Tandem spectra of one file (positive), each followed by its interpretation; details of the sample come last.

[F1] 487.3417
107.087:50 119.086:197 [C9H11+] 120.092:57 121.100:180 [C9H13+] 123.079:71 133.065:58 [C9H9O+] 133.099:71 145.102:65 [C11H13+] 159.116:74 [C12H15+] 161.135:140 171.115:51 173.135:144 175.107:57 175.149:80 [C13H19+] 184.072:59 185.129:71 187.149:128 [C14H19+] 189.166:172 193.157:57 207.173:62 221.150:91 231.175:79 [C16H23O+] 247.169:83 [C16H23O2+] 249.183:62 [C16H25O2+] 313.276:166 [C19H37O3+] 337.205:77 355.220:65 423.326:63 [C29H43O2+ loss of CH2O2 + H2O] 427.322:53 [C28H43O3+ loss of C2H4O2] 433.306:73 441.336:108 [C29H45O3+ loss of CH2O2] 451.326:176 452.326:55 469.329:999 [C30H45O4+ loss of H2O] 470.337:245 485.322:86
Assignment: The ion is C30H47O5+. (p = 1.00). RT = 7.5 min

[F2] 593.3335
180.102:261 [C10H14NO2+] 273.159:54 [C16H21N2O2+] 301.155:999 [C17H21N2O3+] 302.158:165 303.166:47 [C12H23N4O5+] 305.185:79 [C17H25N2O3+] 593.334:150 [precursor]
Assignment: The ion is C33H45N4O6+. Likely class: Tetrapyrroles and derivatives. (p = 1.00). RT = 7.5 min

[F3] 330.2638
76.040:840 [C2H6NO2+] 81.069:42 [C6H9+] 93.070:71 [C7H9+] 97.066:47 [C6H9O+] 97.101:171 [C7H13+] 121.102:65 [C9H13+] 122.105:46 135.116:86 [C10H15+] 219.212:151 [C16H27+] 237.222:150 [C16H29O+ loss of C2H7NO3] 257.156:53 310.312:220 311.313:54 312.253:999 [C18H34NO3+ loss of H2O] 313.255:144 321.166:47 330.264:664 [precursor]
Assignment: [M+H]+ of C18H35NO4. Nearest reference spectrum 3-hydroxyhexadecanoyl glycine, CCCCCCCCCCCCCC(O)CC(=O)NCC(=O)O; the fit is partial, so an isomer is as likely. Chain isomers are possible. Class: Organic acids and derivatives > Carboxylic acids and derivatives. RT = 7.5 min

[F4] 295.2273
79.055:175 [C6H7+] 81.068:73 95.086:191 [C7H11+] 107.087:162 111.083:92 125.135:73 126.090:89 134.105:76 140.117:89 145.100:132 [C11H13+] 147.116:244 [C11H15+] 151.110:89 152.082:105 157.105:86 163.071:79 163.155:82 167.109:135 179.141:201 181.137:96 189.872:79 190.132:171 193.122:79 [C12H17O2+] 203.181:89 [C15H23+ loss of C3H8O3] 225.118:132 231.146:89 231.177:158 234.193:115 237.152:79 263.052:82 277.180:79 277.215:999 [C18H29O2+ loss of H2O] 280.038:92 282.143:76 286.155:122 292.121:129 295.228:162 [precursor]
Assignment: The ion is C18H31O3+. (p = 0.99). RT = 7.5 min

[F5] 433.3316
113.059:73 [C6H9O2+] 145.102:35 [C11H13+] 147.118:83 [C11H15+] 149.132:54 [C11H17+] 159.116:71 [C12H15+] 161.133:380 [C12H17+] 162.136:48 173.133:33 [C13H17+] 253.197:59 255.211:239 [C19H27+] 256.211:53 271.210:64 273.222:816 [C19H29O+] 274.224:182 357.278:54 [C24H37O2+ loss of C3H8O2] 413.309:52 415.321:302 [C27H43O3+ loss of H2O] 416.320:70 431.318:89 433.332:999 [precursor]
Assignment: The ion is C27H45O4+. (p = 1.00). RT = 7.7 min

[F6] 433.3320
133.098:43 147.117:83 [C11H15+] 159.115:70 161.132:447 [C12H17+] 162.133:52 163.112:43 [C11H15O+] 177.095:83 197.079:53 [C10H13O4+] 253.198:63 255.211:258 [C19H27+] 271.206:160 [C19H27O+] 273.222:999 [C19H29O+] 274.226:170 275.223:48 [C15H31O4+] 355.262:41 [C24H35O2+ loss of C3H10O2] 357.283:86 414.303:48 415.320:239 [C27H43O3+ loss of H2O] 416.322:57 431.270:47 431.315:146 433.334:852 [precursor]
Assignment: The ion is C27H45O4+. (p = 1.00). RT = 7.7 min

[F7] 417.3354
81.069:54 [C6H9+] 95.086:45 [C7H11+] 109.103:75 119.085:87 [C9H11+] 121.100:112 [C9H13+] 123.114:48 133.103:47 135.118:91 [C10H15+] 139.111:44 [C9H15O+] 147.117:96 [C11H15+] 149.131:84 [C11H17+] 159.116:53 161.134:72 163.148:76 [C12H19+] 175.148:161 [C13H19+] 177.055:58 [C10H9O3+] 181.082:50 183.137:43 [C11H19O2+] 189.171:59 197.081:195 201.161:70 215.181:80 [C16H23+] 219.101:55 [C13H15O3+] 223.167:94 235.167:70 237.109:48 237.186:72 [C15H25O2+] 249.185:44 [C16H25O2+] 251.128:48 381.301:50 399.247:70 399.325:999 [C27H43O2+ loss of H2O] 400.327:176 401.233:88 401.331:100 415.320:92
Assignment: The ion is C27H45O3+. Likely class: Steroids and steroid derivatives. (p = 0.99). RT = 7.8 min.
Chance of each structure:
- 3-hydroxy-5-cholestenoic acid, CC(CCCC(C)C1CCC2C3CC=C4CC(O)CCC4(C)C3CCC12C)C(=O)O as [M+H]+, p=0.26
- 3beta,7beta-Dihydroxy-5beta-cholestan-26-oic acid, CC(CCCC(C)C1CCC2C3C(O)CC4CC(O)CCC4(C)C3CCC12C)C(=O)O as [M+H-H2O]+, p=0.06
- none of these, p=0.68

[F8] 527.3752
95.085:107 [C7H11+] 119.084:60 [C9H11+] 121.100:53 [C9H13+] 135.118:72 [C10H15+] 139.112:66 [C9H15O+] 145.099:42 147.111:46 149.131:72 161.133:76 [C12H17+] 163.146:140 171.118:47 [C13H15+] 173.134:93 [C13H17+] 175.146:40 177.163:97 [C13H21+] 185.132:41 [C14H17+] 187.148:62 [C14H19+] 189.165:73 [C14H21+] 193.158:83 [C13H21O+] 201.162:127 203.178:124 215.180:77 [C16H23+] 217.197:60 [C16H25+] 229.201:77 231.209:41 [C17H27+] 234.192:40 243.212:83 [C18H27+] 255.209:53 [C19H27+] 257.224:43 269.224:53 270.234:44 333.199:57 365.320:41 [C27H41+] 423.361:999 [C30H47O+] 424.366:278
Assignment: The ion is C33H51O5+. (p = 0.97). RT = 7.8 min

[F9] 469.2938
97.100:56 [C7H13+] 98.984:130 [H4O4P+] 155.010:999 [C3H8O5P+] 156.018:46 173.022:262 221.227:61 [C16H29+] 229.047:600 [C6H14O7P+] 259.094:48 [C8H20O7P+] 297.279:169 [C19H37O2+] 395.255:163 [C19H40O6P+ loss of C3H6O2] 396.269:43 469.293:913 [precursor]
Assignment: [M+H]+ of LPG O-16:1, C22H45O8P. (p = 0.91). RT = 7.8 min

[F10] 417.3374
95.049:126 [C6H7O+] 95.086:104 [C7H11+] 107.093:106 109.103:90 119.083:109 131.006:76 133.100:183 [C10H13+] 139.111:142 [C9H15O+] 153.041:98 163.148:131 [C12H19+] 171.002:79 173.135:93 193.106:85 202.949:98 209.152:82 [C13H21O2+] 226.232:98 229.191:156 243.217:93 245.190:87 [C17H25O+] 255.015:120 257.229:106 265.194:87 271.219:85 281.062:106 323.273:115 [C24H35+ loss of C3H10O3] 381.324:101 382.314:96 383.172:82 399.251:85 399.326:999 [C27H43O2+ loss of H2O] 400.334:674 402.341:82 405.144:87 406.676:98 407.759:87 415.318:603
Assignment: The ion is C27H45O3+. (p = 0.96). RT = 7.8 min.
Chance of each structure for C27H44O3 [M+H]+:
- 3-hydroxy-5-cholestenoic acid, CC(CCCC(C)C1CCC2C3CC=C4CC(O)CCC4(C)C3CCC12C)C(=O)O, p=0.14
- Tacalcitol, C=C1C(=CC=C2CCCC3(C)C2CCC3C(C)CCC(O)C(C)C)CC(O)CC1O, p=0.12
- none of these, p=0.74

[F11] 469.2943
83.084:47 85.104:44 98.985:262 [H4O4P+] 155.010:999 [C3H8O5P+] 173.021:217 [C3H10O6P+] 229.047:464 [C6H14O7P+] 298.283:54 395.253:80 [C19H40O6P+ loss of C3H6O2] 469.292:646 [precursor]
Assignment: [M+H]+ of LPG O-16:1, C22H45O8P. (p = 0.92). RT = 7.8 min

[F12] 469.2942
83.085:54 [C6H11+] 98.983:178 111.116:58 [C8H15+] 155.011:999 [C3H8O5P+] 156.015:54 173.021:310 [C3H10O6P+] 229.048:431 230.056:49 297.275:63 395.259:116 [C19H40O6P+ loss of C3H6O2] 469.293:650 [precursor]
Assignment: [M+H]+ of LPG O-16:1, C22H45O8P. (p = 0.92). RT = 7.8 min

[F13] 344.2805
76.039:560 [C2H6NO2+] 83.086:67 [C6H11+] 88.079:61 95.087:94 [C7H11+] 97.101:130 [C7H13+] 102.054:50 [C4H8NO2+] 111.119:72 121.107:86 135.108:83 137.133:61 [C10H17+] 138.061:72 138.140:69 149.136:55 153.137:72 163.144:61 164.143:103 [C11H18N+] 174.121:64 181.161:83 224.004:86 233.115:64 244.092:78 250.246:100 251.233:155 261.164:72 273.123:53 280.189:55 288.101:72 288.153:86 309.831:122 311.191:75 321.935:53 326.270:999 [C19H36NO3+ loss of H2O] 331.186:80 333.661:86 342.300:78 344.281:630 [precursor]
Assignment: The ion is C19H38NO4+. (p = 0.98). RT = 7.9 min

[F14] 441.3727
95.087:187 109.104:57 111.082:62 119.086:113 [C9H11+] 121.102:123 [C9H13+] 123.115:77 133.101:200 [C10H13+] 135.117:178 [C10H15+] 147.118:96 [C11H15+] 149.132:110 [C11H17+] 159.118:100 [C12H15+] 161.133:101 [C12H17+] 163.149:111 [C12H19+] 173.133:72 [C13H17+] 175.149:96 [C13H19+] 177.162:53 193.159:121 195.172:81 201.164:67 [C15H21+] 203.180:133 [C15H23+] 207.173:107 215.179:59 [C16H23+] 217.192:83 219.175:114 [C15H23O+] 221.193:73 229.195:100 [C17H25+] 233.189:53 [C16H25O+] 247.206:237 [C17H27O+] 257.228:66 [C19H29+] 269.230:60 273.219:56 275.241:66 383.336:61 423.364:383 [C30H47O+ loss of H2O] 424.366:108 441.371:999 [precursor]
Assignment: Tentative: Soyaspongenol C (C30H48O2, [M+H]+), CC1(C)C=CC2(C)CCC3(C)C(=CCC4C5(C)CCC(O)C(C)(CO)C5CCC43C)C2C1, or a close isomer. Compound class: Prenol lipids. RT = 7.9 min

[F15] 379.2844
95.086:67 [C7H11+] 109.100:61 [C8H13+] 113.000:40 123.013:42 123.044:545 [C7H7O2+] 163.076:60 [C10H11O2+] 169.036:43 333.276:54 361.195:40 361.227:58 361.274:999 [C23H37O3+ loss of H2O] 362.275:181 377.257:41 379.284:648 [precursor]
Assignment: Ion C23H39O4+, likely [M+H]+ of C23H38O4; structure open. (p = 0.95). RT = 8.1 min.
Chance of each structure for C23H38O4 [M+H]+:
- 17-(3,5-dihydroxyphenyl)heptadecanoic acid, O=C(O)CCCCCCCCCCCCCCCCc1cc(O)cc(O)c1 (in silico), p=0.10
- none of these, p=0.90

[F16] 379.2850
123.045:418 [C7H7O2+] 333.285:47 361.273:999 [C23H37O3+ loss of H2O] 362.279:204 377.270:49 379.284:729 [precursor]
Assignment: The ion is C23H39O4+. (p = 1.00). RT = 8.1 min

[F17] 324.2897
79.056:24 81.070:77 [C6H9+] 83.086:49 [C6H11+] 85.065:27 [C5H9O+] 93.071:20 [C7H9+] 95.086:80 [C7H11+] 101.062:24 109.101:22 [C8H13+] 111.081:23 [C7H11O+] 111.118:38 [C8H15+] 121.101:93 [C9H13+] 125.131:20 135.117:54 [C10H15+] 137.133:32 [C10H17+] 139.111:26 [C9H15O+] 149.133:29 [C11H17+] 151.149:26 [C11H19+] 153.126:30 [C10H17O+] 161.131:27 163.149:29 [C12H19+] 167.146:21 177.165:35 [C13H21+] 191.181:36 [C14H23+] 209.186:33 213.194:29 223.209:23 227.198:29 245.225:42 [C18H29+ loss of C2H9NO2] 247.243:100 [C18H31+ loss of C2H7NO2] 263.235:31 [C18H31O+ loss of C2H7NO] 265.252:176 [C18H33O+ loss of C2H5NO] 283.263:378 [C18H35O2+ loss of C2H3N] 284.265:80 306.280:65 [C20H36NO+ loss of H2O] 307.266:50 324.291:999 [precursor]
Assignment: The ion is C20H38NO2+. (p = 0.98). RT = 8.2 min

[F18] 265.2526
79.053:21 [C6H7+] 83.086:75 [C6H11+] 85.066:38 95.085:54 [C7H11+] 97.065:51 [C6H9O+] 97.101:58 [C7H13+] 98.102:19 107.086:36 [C8H11+] 109.104:98 110.106:30 111.116:56 [C8H15+] 121.100:72 [C9H13+] 123.118:43 [C9H15+] 125.131:20 [C9H17+] 126.140:27 135.118:68 [C10H15+] 137.131:21 139.113:85 [C9H15O+] 141.133:32 149.131:49 151.148:66 [C11H19+] 153.130:46 176.094:30 191.177:31 192.048:19 195.178:24 207.180:24 209.104:24 226.104:24 245.106:24 247.183:20 247.214:32 247.242:295 [C18H31+ loss of H2O] 248.245:82 259.121:90 265.254:999 [precursor]
Assignment: The ion is C18H33O+. (p = 1.00). RT = 8.2 min

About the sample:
Species: Mus musculus
Instrument: maXis
Preparation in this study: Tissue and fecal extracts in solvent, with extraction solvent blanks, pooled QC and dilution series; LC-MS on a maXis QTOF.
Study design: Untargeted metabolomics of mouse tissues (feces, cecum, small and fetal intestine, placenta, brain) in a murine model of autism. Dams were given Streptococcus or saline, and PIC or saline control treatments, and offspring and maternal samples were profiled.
Material: cecum
Treatment: Streptococcus with PIC
Data set: CalTech murine model autism study
Keywords: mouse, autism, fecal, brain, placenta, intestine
